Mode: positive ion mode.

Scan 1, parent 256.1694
167.0856[100] <C13H11+ (C4H11NO lost)>
-> Composition C17H22NO+; not identified further. Likely class: Benzene and substituted derivatives. Elutes at 3.7 min.

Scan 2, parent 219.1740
203.1439[100] <C14H19O+ (CH4 lost)>
178.0285[11]
172.1176[4]
147.1158[6]
145.0941[12]
-> Composition C15H23O+; not identified further. Elutes at 14.2 min.

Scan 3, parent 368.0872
368.0879[100] <C16H16F2N3O3S+ precursor>
335.1078[9] <C16H15F2N3O3+•>
185.0524[4] <C8H7F2N2O+ from *c1nc2cc(OC(F)F)ccc2[nH]1>
184.0429[42]
152.0708[84]
140.0709[5]
122.0601[19] <C7H8NO+>
92.0493[9] <C6H6N+>
-> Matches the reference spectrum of Pantoprazole sulfide. Formula C16H15F2N3O3S, ion [M+H]+, structure c1(OC)ccnc(CSc2nc3cc(OC(F)F)ccc3[nH]2)c1OC. Elutes at 3.1 min.

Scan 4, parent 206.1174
206.1178[100] <C12H16NO2+ precursor>
174.0915[36] <C11H12NO+ (CH4O lost)>
149.0963[92] <C10H13O+ (C2H3NO lost)>
146.0967[16] <C10H12N+ (C2H4O2 lost)>
117.0699[17] <C9H9+ (C3H7NO2 lost)>
-> Composition C12H16NO2+; not identified further. Elutes at 3.2 min.

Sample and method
Sample origin: Homo sapiens
MS platform: LTQ Velos ETD
Study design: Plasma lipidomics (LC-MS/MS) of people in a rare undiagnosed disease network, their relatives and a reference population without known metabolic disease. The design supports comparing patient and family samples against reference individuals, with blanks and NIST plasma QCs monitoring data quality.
Material: blood plasma
Method: LC-MS/MS lipidomics positive mode
Clinical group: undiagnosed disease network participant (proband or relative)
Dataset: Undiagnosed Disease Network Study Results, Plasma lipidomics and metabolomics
